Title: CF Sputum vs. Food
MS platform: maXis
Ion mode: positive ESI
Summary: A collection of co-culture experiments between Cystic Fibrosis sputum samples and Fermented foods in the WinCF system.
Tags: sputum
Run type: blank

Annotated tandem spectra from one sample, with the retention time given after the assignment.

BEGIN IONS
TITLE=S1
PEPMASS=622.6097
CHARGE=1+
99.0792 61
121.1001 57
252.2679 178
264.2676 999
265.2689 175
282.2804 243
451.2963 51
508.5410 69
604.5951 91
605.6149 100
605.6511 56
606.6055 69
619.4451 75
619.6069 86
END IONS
Fragments are those of a ceramide. Mass fits Cer 18:1;O2/22:0, C40H79NO3, as [M+H]+. Double-bond positions are not determined. RT 11.9 min.
Assigned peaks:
- 282.2804 C18H36NO+
- 252.2679 C17H34N+

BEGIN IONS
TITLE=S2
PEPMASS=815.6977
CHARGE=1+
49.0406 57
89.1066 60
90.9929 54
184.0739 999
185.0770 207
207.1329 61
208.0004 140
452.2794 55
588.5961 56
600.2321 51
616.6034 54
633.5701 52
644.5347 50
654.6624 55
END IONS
Level 3: SM 42:1;O2 | C47H95N2O6P | [M+H]+. Sum composition; the individual chains are not resolved. RT 12.3 min.
Assigned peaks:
- 633.5701 C36H78N2O4P+ (loss of C11H18O2)
- 616.6034 C41H78NO2+ (loss of C6H18NO4P)
- 208.0004 C5H7NO6P+
- 89.1066 C4H13N2+

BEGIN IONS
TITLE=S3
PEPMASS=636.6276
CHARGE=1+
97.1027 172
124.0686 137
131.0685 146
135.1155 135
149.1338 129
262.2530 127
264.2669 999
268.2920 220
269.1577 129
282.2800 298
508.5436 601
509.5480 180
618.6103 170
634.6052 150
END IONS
Level 3: Cer 18:1;O2/23:0 | C41H81NO3 | [M+H]+. Double-bond positions are not determined. RT 12.1 min.
Assigned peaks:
- 508.5436 C34H70NO+ (loss of C7H12O2)
- 282.2800 C18H36NO+
- 262.2530 C18H32N+

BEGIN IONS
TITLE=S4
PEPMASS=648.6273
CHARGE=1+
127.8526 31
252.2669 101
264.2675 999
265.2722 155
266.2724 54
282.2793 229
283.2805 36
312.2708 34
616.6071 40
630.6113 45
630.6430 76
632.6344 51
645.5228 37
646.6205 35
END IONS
[M+H]+ of Cer 18:1;O2/24:1, C42H81NO3 (rule-based lipid annotation). RT 11.0 min.
Assigned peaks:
- 282.2793 C18H36NO+

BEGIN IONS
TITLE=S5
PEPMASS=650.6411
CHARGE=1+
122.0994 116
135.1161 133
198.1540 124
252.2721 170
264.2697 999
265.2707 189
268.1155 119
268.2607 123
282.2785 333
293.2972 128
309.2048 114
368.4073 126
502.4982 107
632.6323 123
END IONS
Level 3: Cer 18:1;O2/24:0 | C42H83NO3 | [M+H]+. RT 9.4 min.
Assigned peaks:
- 632.6323 C42H82NO2+ (loss of H2O)
- 282.2785 C18H36NO+
- 135.1161 C10H15+

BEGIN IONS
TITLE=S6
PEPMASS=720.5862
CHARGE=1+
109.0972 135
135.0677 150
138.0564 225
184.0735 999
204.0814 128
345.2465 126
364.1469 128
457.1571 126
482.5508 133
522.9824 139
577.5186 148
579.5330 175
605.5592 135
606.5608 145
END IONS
Level 3: PC O-32:0 | C40H82NO7P | [M+H]+. Only the total of carbons and double bonds is known. RT 7.6 min.
Assigned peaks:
- 606.5608 C35H77NO4P+ (loss of C5H6O3)
- 579.5330 C37H71O4+ (loss of C3H12NO3P)
- 577.5186 C37H69O4+ (loss of C3H14NO3P)
- 135.0677 C8H9NO+•
